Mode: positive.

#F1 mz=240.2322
(240.2323,100) (precursor)
(95.0856,12) (C7H11+ (loss of C8H19NO))
(81.0701,6) (C6H9+ (loss of C9H21NO))
(109.1012,5) (C8H13+ (loss of C7H17NO))
(190.1673,5)
(183.1744,3) (C12H23O+ (loss of C3H7N))
(83.0857,3) (C6H11+ (loss of C9H19NO))
(121.1012,3) (C9H13+ (loss of C6H17NO))
(223.1696,3)
(187.1481,2)
(107.0856,2) (C8H11+ (loss of C7H19NO))
(97.1014,2) (C7H13+ (loss of C8H17NO))
(158.1906,2) (C10H24N+ (loss of C5H6O))
(163.1480,2) (C12H19+ (loss of C3H11NO))
(93.0700,2) (C7H9+ (loss of C8H21NO))
(85.1013,2) (C6H13+ (loss of C9H17NO))
(123.1166,1) (C9H15+ (loss of C6H15NO))
(79.0544,1) (C6H7+ (loss of C9H23NO))
(177.1639,1) (C13H21+ (loss of C2H9NO))
(135.1169,1)
(119.0856,1) (C9H11+ (loss of C6H19NO))
(145.1014,1)
(164.1518,1)
(222.1857,1)
(131.0856,1)
(133.1013,1)
(134.1045,1)
(205.1590,1)
Call: Composition C15H30NO+; not identified further. Retention 8.6 min.

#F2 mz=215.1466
(215.1465,100) (precursor)
(109.1012,17) (C8H13+ (loss of C4H10OS))
(95.0855,15) (C7H11+ (loss of C5H12OS))
(83.0857,8) (C6H11+ (loss of C6H12OS))
(81.0700,7) (C6H9+ (loss of C6H14OS))
(77.0058,7) (C2H5OS+ (loss of C10H18))
(165.1638,6) (C12H21+ (loss of H2OS))
(123.1168,5) (C9H15+ (loss of C3H8OS))
(97.1012,5) (C7H13+ (loss of C5H10OS))
(91.0212,4) (C3H7OS+ (loss of C9H16))
(105.0370,3) (C4H9OS+ (loss of C8H14))
(119.0526,2) (C5H11OS+ (loss of C7H12))
(107.0855,2) (C8H11+ (loss of C4H12OS))
(93.0699,1) (C7H9+ (loss of C5H14OS))
(111.1168,1) (C8H15+ (loss of C4H8OS))
(121.1012,1) (C9H13+ (loss of C3H10OS))
(87.0264,1) (C4H7S+ (loss of C8H16O))
(79.0544,1) (C6H7+ (loss of C6H16OS))
(101.0419,1) (C5H9S+ (loss of C7H14O))
(163.1484,1) (C12H19+ (loss of H4OS))
(173.0969,1)
Call: Likely formula C12H22OS ([M+H]+, ion C12H23OS+). Retention 8.7 min.

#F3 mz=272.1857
(255.1591,100) (C14H23O4+ (loss of NH3))
(195.1379,80) (C12H19O2+ (loss of C2H7NO2))
(139.0753,33) (C8H11O2+ (loss of C6H15NO2))
(227.1464,15)
(181.0858,8)
(109.1012,6) (C8H13+ (loss of C6H13NO4))
(149.1324,5) (C11H17+ (loss of C3H9NO4))
(111.0805,4) (C7H11O+ (loss of C7H15NO3))
(125.0597,4) (C7H9O2+ (loss of C7H17NO2))
(151.1480,4) (C11H19+ (loss of C3H7NO4))
Call: Composition C14H26NO4+; not identified further. Retention 8.6 min.

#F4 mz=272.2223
(254.2114,100) (C15H28NO2+ (loss of H2O))
(102.1277,65) (C6H16N+ (loss of C9H14O3))
(226.2165,20) (C14H28NO+ (loss of CH2O2))
(227.1464,15)
(107.0854,10) (C8H11+ (loss of C7H19NO3))
(125.0961,8) (C8H13O+ (loss of C7H17NO2))
(153.0909,8)
(100.1120,7) (C6H14N+ (loss of C9H16O3))
(255.1590,6)
(128.1069,5) (C7H14NO+ (loss of C8H16O2))
(135.0804,5) (C9H11O+ (loss of C6H19NO2))
(195.1378,5) (C12H19O2+ (loss of C3H11NO))
Call: Likely formula C15H29NO3 ([M+H]+, ion C15H30NO3+). Likely class: Fatty Acyls. Retention 8.7 min.
Chance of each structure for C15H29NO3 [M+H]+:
  9-(hexylamino)-9-oxononanoic acid, CCCCCCNC(=O)CCCCCCCC(=O)O, p=40%
  CCCN(CCC)C(=O)CCCCCCCC(=O)O (in silico), p=5%
  something else, p=55%

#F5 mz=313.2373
(113.0961,100) (C7H13O+)
(85.1013,91) (C6H13+)
(121.1012,60) (C9H13+ (loss of C9H20O4))
(95.0856,59) (C7H11+)
(295.2269,57) (C18H31O3+ (loss of H2O))
(277.2164,56) (C18H29O2+ (loss of 2 H2O))
(81.0701,38) (C6H9+)
(165.1274,33) (C11H17O+ (loss of C7H16O3))
(147.1169,32) (C11H15+ (loss of C7H18O4))
(93.0699,31) (C7H9+)
(107.0855,27) (C8H11+)
(139.1118,24) (C9H15O+ (loss of C9H18O3))
(149.0962,24) (C10H13O+ (loss of C8H20O3))
(313.2368,20) (precursor)
(79.0544,19) (C6H7+)
(105.0699,19) (C8H9+)
(167.1068,19) (C10H15O2+ (loss of C8H18O2))
(119.0856,17) (C9H11+ (loss of C9H22O4))
(109.1013,17) (C8H13+)
(99.0805,17) (C6H11O+)
(97.1012,14) (C7H13+)
(91.0543,14) (C7H7+)
(135.1168,13) (C10H15+ (loss of C8H18O4))
(125.0962,13) (C8H13O+ (loss of C10H20O3))
(133.1011,13) (C10H13+ (loss of C8H20O4))
(131.0856,12) (C10H11+ (loss of C8H22O4))
(185.1173,12) (C10H17O3+ (loss of C8H16O))
(123.1168,11) (C9H15+ (loss of C9H18O4))
Call: Composition C18H33O4+; not identified further. Retention 8.8 min.

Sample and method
Source given for the study: environmental samples
Instrument: Q Exactive
Preparation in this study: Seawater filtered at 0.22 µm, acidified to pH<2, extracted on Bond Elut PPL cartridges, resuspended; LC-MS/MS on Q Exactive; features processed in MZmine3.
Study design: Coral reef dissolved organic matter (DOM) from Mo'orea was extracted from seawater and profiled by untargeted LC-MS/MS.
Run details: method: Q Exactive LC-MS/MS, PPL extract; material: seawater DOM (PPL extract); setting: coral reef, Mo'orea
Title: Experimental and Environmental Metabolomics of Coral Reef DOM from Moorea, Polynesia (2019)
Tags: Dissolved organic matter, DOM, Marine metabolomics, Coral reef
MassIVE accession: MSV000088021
